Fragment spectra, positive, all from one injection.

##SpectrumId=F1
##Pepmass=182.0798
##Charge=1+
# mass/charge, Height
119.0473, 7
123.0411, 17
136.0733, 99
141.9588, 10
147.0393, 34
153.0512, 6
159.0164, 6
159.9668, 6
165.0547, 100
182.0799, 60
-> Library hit: Tyrosine; C9H11NO3; [M+H]+; O=C(O)C(N)Cc1ccc(O)cc1. Isomers are not excluded. Class: Organic acids and derivatives / Carboxylic acids and derivatives. Elutes at 22 s.
Annotated peaks: 119.0473: C8H7O+ | 165.0547: C9H9O3+ | 182.0799: precursor

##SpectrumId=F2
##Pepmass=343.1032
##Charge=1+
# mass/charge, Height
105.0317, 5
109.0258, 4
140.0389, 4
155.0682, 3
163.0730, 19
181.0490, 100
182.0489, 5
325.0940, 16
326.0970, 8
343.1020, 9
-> The ion is C15H19O9+. Elutes at 129 s.
Annotated peaks: 105.0317: C7H5O+ | 163.0730: C10H11O2+ | 181.0490: C9H9O4+ | 343.1020: precursor

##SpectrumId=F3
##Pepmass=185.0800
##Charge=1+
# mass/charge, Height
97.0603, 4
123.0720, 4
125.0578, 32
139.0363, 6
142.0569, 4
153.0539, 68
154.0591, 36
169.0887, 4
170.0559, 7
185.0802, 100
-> The ion is C9H13O4+. May be an in-source fragment. Elutes at 137 s.
Annotated peaks: 125.0578: C7H9O2+ | 153.0539: C8H9O3+ | 185.0802: precursor

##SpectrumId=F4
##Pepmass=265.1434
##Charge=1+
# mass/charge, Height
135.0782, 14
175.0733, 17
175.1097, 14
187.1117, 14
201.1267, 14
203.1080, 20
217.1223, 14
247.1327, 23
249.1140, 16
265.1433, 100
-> The ion is C15H21O4+. Elutes at 144 s.
Annotated peaks: 135.0782: C9H11O+ | 175.0733: C11H11O2+ | 175.1097: C12H15O+ | 187.1117: C13H15O+ | 201.1267: C14H17O+ | 217.1223: C14H17O2+ | 247.1327: C15H19O3+ | 265.1433: precursor

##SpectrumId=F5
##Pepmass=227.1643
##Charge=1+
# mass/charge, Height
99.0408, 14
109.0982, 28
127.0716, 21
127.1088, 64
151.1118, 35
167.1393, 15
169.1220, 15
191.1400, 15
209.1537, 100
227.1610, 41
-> Likely formula C13H22O3 ([M+H]+, ion C13H23O3+). Elutes at 163 s.
Annotated peaks: 151.1118: C10H15O+ | 169.1220: C10H17O2+ | 209.1537: C13H21O2+ | 227.1610: precursor

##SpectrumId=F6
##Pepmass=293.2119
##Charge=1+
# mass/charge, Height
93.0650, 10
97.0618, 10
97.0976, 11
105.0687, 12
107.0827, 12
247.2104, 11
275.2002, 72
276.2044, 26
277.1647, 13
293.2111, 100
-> The ion is C18H29O3+. Elutes at 170 s.
Annotated peaks: 105.0687: C8H9+ | 275.2002: C18H27O2+ | 293.2111: precursor

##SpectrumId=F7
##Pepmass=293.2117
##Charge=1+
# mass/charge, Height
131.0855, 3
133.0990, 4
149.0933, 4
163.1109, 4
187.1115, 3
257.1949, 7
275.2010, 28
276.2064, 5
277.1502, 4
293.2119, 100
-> The ion is C18H29O3+. Elutes at 170 s.
Annotated peaks: 131.0855: C10H11+ | 133.0990: C10H13+ | 163.1109: C11H15O+ | 275.2010: C18H27O2+ | 293.2119: precursor

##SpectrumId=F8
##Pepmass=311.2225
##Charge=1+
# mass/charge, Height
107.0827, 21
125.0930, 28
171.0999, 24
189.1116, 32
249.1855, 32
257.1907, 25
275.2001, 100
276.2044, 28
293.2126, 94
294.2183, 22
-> The ion is C18H31O4+. Elutes at 171 s.
Annotated peaks: 171.0999: C9H15O3+ | 189.1116: C9H17O4+ | 249.1855: C16H25O2+ | 257.1907: C18H25O+ | 275.2001: C18H27O2+ | 293.2126: C18H29O3+

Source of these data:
Sample origin: Homo sapiens
Acquired on: maXis
Study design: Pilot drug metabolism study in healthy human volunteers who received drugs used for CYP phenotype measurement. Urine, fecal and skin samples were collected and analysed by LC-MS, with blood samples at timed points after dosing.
This injection: clinical group: healthy; material: skin
Dataset: DrugMetabolism
Tags: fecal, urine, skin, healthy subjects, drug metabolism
